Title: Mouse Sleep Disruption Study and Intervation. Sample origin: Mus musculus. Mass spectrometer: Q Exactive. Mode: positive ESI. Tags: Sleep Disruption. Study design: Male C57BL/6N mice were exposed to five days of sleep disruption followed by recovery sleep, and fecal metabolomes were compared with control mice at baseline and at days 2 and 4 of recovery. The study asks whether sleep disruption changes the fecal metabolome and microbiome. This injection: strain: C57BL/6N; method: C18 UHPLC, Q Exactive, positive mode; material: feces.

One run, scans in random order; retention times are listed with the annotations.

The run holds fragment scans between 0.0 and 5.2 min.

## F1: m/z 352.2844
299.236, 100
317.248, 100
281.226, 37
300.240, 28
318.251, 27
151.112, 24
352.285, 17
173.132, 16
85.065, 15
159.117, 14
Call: Assigned ions: 317.248 C21H33O2+, 299.236 C21H31O+, 281.226 C21H29+. Ion C21H38NO3+, likely [M+NH4]+ of C21H34O3; structure open. (p = 0.93). tR 4.19 min.
Ranked candidates for C21H34O3 [M+NH4]+: 5alpha-pregnan-3alpha,11beta-diol-20-one, CC(=O)C1CCC2C3CCC4CC(O)CCC4(C)C3C(O)CC12C (0.14) | CC(=O)C1CCC2C3CC(O)C4CC(O)CCC4(C)C3CCC12C (0.10) | 3alpha,12alpha-Dihydroxy-5beta-pregnan-20-one, CC(=O)C1CCC2C3CCC4CC(O)CCC4(C)C3CC(O)C12C (0.04) | CC(=O)C1(O)CCC2C3CCC4CC(O)CCC4(C)C3CCC21C (0.04) | other (0.68)

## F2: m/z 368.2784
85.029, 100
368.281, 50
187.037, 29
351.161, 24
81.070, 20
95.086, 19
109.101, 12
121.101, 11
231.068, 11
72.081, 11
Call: Main product ions: 85.029 C4H5O2+, 81.070 C6H9+. Ion formula C21H38NO4+; adduct and structure open. Likely class: Fatty Acyls. (p = 1.00). tR 4.63 min.

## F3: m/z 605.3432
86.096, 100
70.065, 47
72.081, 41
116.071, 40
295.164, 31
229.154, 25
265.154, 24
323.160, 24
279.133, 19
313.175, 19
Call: Assigned ions: 86.096 C5H12N+, 70.065 C4H8N+. Ion C27H49N4O11+, likely [M+H]+ of C27H48N4O11; structure open. Likely class: Carboxylic acids and derivatives. (p = 0.90). tR 2.31 min.

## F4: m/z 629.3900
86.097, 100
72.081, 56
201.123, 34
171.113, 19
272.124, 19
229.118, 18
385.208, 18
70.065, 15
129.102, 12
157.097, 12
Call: Peaks explained: 86.097 C5H12N+, 72.081 C4H10N+. Ion C29H53N6O9+, likely [M+H]+ of C29H52N6O9; structure open. (p = 0.91). tR 3.02 min.

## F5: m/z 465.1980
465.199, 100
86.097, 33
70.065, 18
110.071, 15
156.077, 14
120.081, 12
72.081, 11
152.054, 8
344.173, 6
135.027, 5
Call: Ion C24H30N2NaO6+, likely [M+Na]+ of C24H30N2O6; structure open. Another ion of the same compound would help confirm this. (p = 0.91). tR 2.92 min.

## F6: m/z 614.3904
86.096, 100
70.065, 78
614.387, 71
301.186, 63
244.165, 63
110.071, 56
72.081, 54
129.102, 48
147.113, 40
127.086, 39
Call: Main product ions: 86.096 C5H12N+, 70.065 C4H8N+. Ion C28H52N7O8+, likely [M+H]+ of C28H51N7O8; structure open. Likely class: Polypeptides. (p = 0.97). tR 1.59 min.
Ranked candidates for C28H51N7O8 [M+H]+: CC(C)CC(NC(=O)C(NC(=O)C(N)C(C)C)C(C)O)C(=O)NCC(=O)N1CCCC1C(=O)NC(CCCCN)C(=O)O (in silico) (0.14) | other (0.86)

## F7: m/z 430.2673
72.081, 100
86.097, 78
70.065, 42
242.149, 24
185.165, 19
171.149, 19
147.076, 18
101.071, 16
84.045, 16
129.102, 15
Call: Peaks explained: 242.149 C11H20N3O3+, 185.165 C10H21N2O+, 171.149 C9H19N2O+, 86.097 C5H12N+, 72.081 C4H10N+, 70.065 C4H8N+. Ion C19H36N5O6+, likely [M+H]+ of C19H35N5O6; structure open. (p = 0.93). tR 1.19 min.

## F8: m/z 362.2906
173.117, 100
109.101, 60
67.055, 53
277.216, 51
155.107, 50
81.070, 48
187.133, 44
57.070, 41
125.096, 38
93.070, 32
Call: Fragments: 173.117 C9H17O3+, 109.101 C8H13+, 67.055 C5H7+. Ion formula C19H40NO5+; adduct and structure open. (p = 1.00). tR 4.45 min.

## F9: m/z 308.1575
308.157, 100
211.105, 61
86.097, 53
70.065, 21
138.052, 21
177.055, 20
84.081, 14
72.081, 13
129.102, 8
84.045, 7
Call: Ion C13H23N3NaO4+, likely [M+Na]+ of C13H23N3O4; structure open. (p = 0.90). tR 1.70 min.

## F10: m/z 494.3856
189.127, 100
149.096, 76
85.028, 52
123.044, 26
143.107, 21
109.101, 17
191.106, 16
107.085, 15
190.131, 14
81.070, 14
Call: Main product ions: 189.127 C13H17O+, 149.096 C10H13O+, 143.107 C8H15O2+, 123.044 C7H7O2+, 109.101 C8H13+, 85.028 C4H5O2+. [M+H]+ of CAR 22:3;O, C29H51NO5 (rule-based lipid annotation). tR 4.46 min.

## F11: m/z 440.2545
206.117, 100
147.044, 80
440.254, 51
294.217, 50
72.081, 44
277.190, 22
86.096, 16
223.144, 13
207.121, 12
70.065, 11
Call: Peaks explained: 206.117 C12H16NO2+, 147.044 C9H7O2+. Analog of Dicoumaroyl Spermidine (O=C(C=Cc1ccc(O)cc1)NCCCCNCCCNC(=O)C=Cc1ccc(O)cc1); mass difference +2.0157, +H2. That gives C25H33N3O4 ([M+H]+). The scaffold is a hypothesis. tR 2.36 min.

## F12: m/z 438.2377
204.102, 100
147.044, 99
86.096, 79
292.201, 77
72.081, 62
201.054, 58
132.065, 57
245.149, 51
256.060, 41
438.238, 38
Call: Fragment formulas: 204.102 C12H14NO2+, 147.044 C9H7O2+. Ion C25H32N3O4+, likely [M+H]+ of C25H31N3O4; structure open. (p = 0.92). tR 2.42 min.
Ranked candidates for C25H31N3O4 [M+H]+: Dicoumaroyl Spermidine, O=C(C=Cc1ccc(O)cc1)NCCCCNCCCNC(=O)C=Cc1ccc(O)cc1 (0.29) | O=C1CC(c2ccc(O)cc2)NCCCN(C(=O)C=Cc2ccc(O)cc2)CCCCN1 (0.20) | O=C1CC(c2ccc(O)cc2)NCCCCN(C(=O)C=Cc2ccc(O)cc2)CCCN1 (in silico) (0.03) | other (0.48)

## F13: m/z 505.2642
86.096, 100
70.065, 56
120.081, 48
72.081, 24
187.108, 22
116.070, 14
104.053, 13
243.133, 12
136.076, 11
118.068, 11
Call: Peaks explained: 86.096 C5H12N+, 70.065 C4H8N+. Ion C25H37N4O7+, likely [M+H]+ of C25H36N4O7; structure open. (p = 0.90). tR 2.62 min.

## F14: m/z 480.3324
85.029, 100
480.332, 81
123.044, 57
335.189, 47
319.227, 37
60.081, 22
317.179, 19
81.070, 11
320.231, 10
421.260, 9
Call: Fragment formulas: 421.260 C24H37O6+, 319.227 C20H31O3+, 123.044 C7H7O2+, 85.029 C4H5O2+, 81.070 C6H9+, 60.081 C3H10N+. acylcarnitine; CAR 20:4;O2; C27H45NO6; [M+H]+. tR 4.35 min.

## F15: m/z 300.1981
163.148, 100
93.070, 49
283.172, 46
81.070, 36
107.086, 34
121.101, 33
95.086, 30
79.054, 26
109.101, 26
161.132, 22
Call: Peaks explained: 163.148 C12H19+, 93.070 C7H9+. Ion formula C16H30NO2S+; adduct and structure open. (p = 0.93). tR 4.20 min.

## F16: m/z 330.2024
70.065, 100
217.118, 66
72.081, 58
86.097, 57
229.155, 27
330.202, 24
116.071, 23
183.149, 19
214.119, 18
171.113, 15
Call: Fragment formulas: 229.155 C11H21N2O3+, 217.118 C9H17N2O4+, 116.071 C5H10NO2+, 86.097 C5H12N+, 72.081 C4H10N+, 70.065 C4H8N+. Ion C15H28N3O5+, likely [M+H]+ of C15H27N3O5; structure open. (p = 0.83). tR 1.17 min.

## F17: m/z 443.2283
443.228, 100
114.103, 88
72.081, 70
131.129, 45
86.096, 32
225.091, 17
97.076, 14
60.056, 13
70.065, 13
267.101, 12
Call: Main product ions: 114.103 C5H12N3+, 72.081 C4H10N+. Ion C23H31N4O5+, likely [M+H]+ of C23H30N4O5; structure open. (p = 0.98). tR 2.55 min.

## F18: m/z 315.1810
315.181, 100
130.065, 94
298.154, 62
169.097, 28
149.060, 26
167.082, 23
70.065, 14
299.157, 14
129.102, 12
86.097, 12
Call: Fragments: 298.154 C17H20N3O2+, 169.097 C8H13N2O2+, 130.065 C9H8N+. Ion C17H23N4O2+, likely [M+H]+ of C17H22N4O2; structure open. (p = 0.74). tR 0.73 min.

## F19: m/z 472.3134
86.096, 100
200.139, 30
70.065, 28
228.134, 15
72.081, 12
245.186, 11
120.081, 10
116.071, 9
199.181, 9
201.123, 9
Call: Main product ions: 200.139 C9H18N3O2+, 86.096 C5H12N+, 70.065 C4H8N+. Ion C22H42N5O6+, likely [M+H]+ of C22H41N5O6; structure open. (p = 0.90). tR 2.74 min.

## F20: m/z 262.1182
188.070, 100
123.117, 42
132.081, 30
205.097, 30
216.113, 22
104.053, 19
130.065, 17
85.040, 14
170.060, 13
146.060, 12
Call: Fragment formulas: 216.113 C12H14N3O+, 205.097 C11H13N2O2+, 188.070 C11H10NO2+, 132.081 C9H10N+, 130.065 C9H8N+, 85.040 C3H5N2O+. Ion formula C13H16N3O3+; adduct and structure open. (p = 0.99). tR 1.55 min.

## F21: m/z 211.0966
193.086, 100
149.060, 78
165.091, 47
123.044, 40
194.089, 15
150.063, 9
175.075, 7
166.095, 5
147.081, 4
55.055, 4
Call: Assigned ions: 193.086 C11H13O3+, 149.060 C9H9O2+. Ion C11H15O4+, likely [M+H]+ of C11H14O4; structure open. (p = 0.99). tR 2.36 min.
Ranked candidates for C11H14O4 [M+H]+: O=C(O)CCCCc1cc(O)cc(O)c1 (0.42) | 5-34DiHydroxyPhenylValeric acid, O=C(O)CCCCc1ccc(O)c(O)c1 (0.08) | other (0.50)

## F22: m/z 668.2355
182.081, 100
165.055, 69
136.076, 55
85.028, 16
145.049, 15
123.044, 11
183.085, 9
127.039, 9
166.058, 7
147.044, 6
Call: Fragment formulas: 182.081 C9H12NO3+, 165.055 C9H9O3+, 145.049 C6H9O4+, 136.076 C8H10NO+, 123.044 C7H7O2+, 85.028 C4H5O2+. Ion formula C27H42NO18+; adduct and structure open. (p = 0.96). tR 0.38 min.

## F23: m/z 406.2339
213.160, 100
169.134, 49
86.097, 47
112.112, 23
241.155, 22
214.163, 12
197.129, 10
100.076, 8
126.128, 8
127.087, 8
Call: Fragments: 213.160 C11H21N2O2+, 169.134 C9H17N2O+. Ion C21H32N3O5+, likely [M+H]+ of C21H31N3O5; structure open. (p = 0.96). tR 2.98 min.

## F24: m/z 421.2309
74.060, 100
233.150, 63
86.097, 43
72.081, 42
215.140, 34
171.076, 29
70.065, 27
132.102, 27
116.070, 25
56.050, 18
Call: Fragments: 233.150 C10H21N2O4+, 74.060 C3H8NO+. Ion C17H33N4O8+, likely [M+H]+ of C17H32N4O8; structure open. (p = 0.97). tR 1.22 min.

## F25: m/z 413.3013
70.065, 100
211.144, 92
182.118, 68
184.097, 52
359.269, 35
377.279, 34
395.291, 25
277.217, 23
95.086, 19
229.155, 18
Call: Fragment formulas: 211.144 C11H19N2O2+, 184.097 C9H14NO3+, 182.118 C10H16NO2+, 70.065 C4H8N+. Tentative composition C22H41N2O5+. (p = 0.78). tR 3.64 min.

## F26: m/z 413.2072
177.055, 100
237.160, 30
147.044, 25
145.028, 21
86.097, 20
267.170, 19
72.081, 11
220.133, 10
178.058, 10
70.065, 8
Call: Peaks explained: 267.170 C14H23N2O3+, 237.160 C13H21N2O2+, 177.055 C10H9O3+, 147.044 C9H7O2+, 145.028 C9H5O2+, 86.097 C5H12N+. Ion C23H29N2O5+, likely [M+H]+ of C23H28N2O5; structure open. (p = 0.98). tR 2.98 min.
Ranked candidates for C23H28N2O5 [M+H]+: COc1cc(C=CC(=O)NCCCCNC(=O)CCc2ccc(O)cc2)ccc1O (in silico) (0.16) | other (0.84)

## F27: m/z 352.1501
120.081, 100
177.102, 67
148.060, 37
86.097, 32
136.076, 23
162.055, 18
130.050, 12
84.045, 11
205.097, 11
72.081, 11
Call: Peaks explained: 177.102 C10H13N2O+, 148.060 C5H10NO4+. Ion C16H22N3O6+, likely [M+H]+ of C16H21N3O6; structure open. (p = 0.98). tR 0.90 min.
Ranked candidates for C16H21N3O6 [M+H]+: Gly-Phe-Glu, NCC(=O)NC(Cc1ccccc1)C(=O)NC(CCC(=O)O)C(=O)O (0.06) | Phe-Gly-Glu, NC(Cc1ccccc1)C(=O)NCC(=O)NC(CCC(=O)O)C(=O)O (0.05) | other (0.89)

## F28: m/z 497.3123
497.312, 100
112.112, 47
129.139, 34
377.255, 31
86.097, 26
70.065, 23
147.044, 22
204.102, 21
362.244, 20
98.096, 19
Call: Peaks explained: 129.139 C7H17N2+, 112.112 C7H14N+. Ion C28H41N4O4+, likely [M+H]+ of C28H40N4O4; structure open. (p = 0.91). tR 1.73 min.
Ranked candidates for C28H40N4O4 [M+H]+: O=C1CC(c2ccc(O)cc2)NCCCNCCCCN(C(=O)CCc2ccc(O)cc2)CCCN1 (in silico) (0.20) | other (0.80)

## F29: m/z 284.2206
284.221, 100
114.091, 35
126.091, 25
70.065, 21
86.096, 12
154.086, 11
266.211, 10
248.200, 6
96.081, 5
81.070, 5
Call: Fragment formulas: 126.091 C7H12NO+, 114.091 C6H12NO+, 70.065 C4H8N+. Ion C16H30NO3+, likely [M+H]+ of C16H29NO3; structure open. (p = 0.76). tR 2.58 min.

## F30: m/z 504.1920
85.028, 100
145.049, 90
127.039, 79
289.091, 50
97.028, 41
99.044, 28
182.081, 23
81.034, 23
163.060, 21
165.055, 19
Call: Assigned ions: 182.081 C9H12NO3+, 145.049 C6H9O4+, 127.039 C6H7O3+, 99.044 C5H7O2+, 97.028 C5H5O2+, 85.028 C4H5O2+. Ion formula C18H34NO15+; adduct and structure open. (p = 1.00). tR 0.35 min.

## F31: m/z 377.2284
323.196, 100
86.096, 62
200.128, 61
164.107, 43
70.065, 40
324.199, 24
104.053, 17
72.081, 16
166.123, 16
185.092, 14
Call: Peaks explained: 323.196 C17H27N2O4+, 200.128 C10H18NO3+, 164.107 C10H14NO+, 86.096 C5H12N+, 72.081 C4H10N+, 70.065 C4H8N+. Ion C17H33N2O7+, likely [M+H]+ of C17H32N2O7; structure open. (p = 0.89). tR 1.96 min.

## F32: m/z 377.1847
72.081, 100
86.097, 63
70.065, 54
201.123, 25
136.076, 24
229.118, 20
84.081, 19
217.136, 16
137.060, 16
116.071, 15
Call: Peaks explained: 229.118 C10H17N2O4+, 201.123 C9H17N2O3+, 136.076 C8H10NO+, 86.097 C5H12N+, 72.081 C4H10N+, 70.065 C4H8N+. Ion C15H29N4O5S+, likely [M+H]+ of C15H28N4O5S; structure open. (p = 0.93). tR 1.28 min.

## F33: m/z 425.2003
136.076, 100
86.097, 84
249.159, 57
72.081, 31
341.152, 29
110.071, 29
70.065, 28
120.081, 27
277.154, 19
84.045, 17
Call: Ion C17H30N4NaO7+, likely [M+Na]+ of C17H30N4O7; structure open. Another ion of the same compound would help confirm this. (p = 0.90). tR 1.26 min.
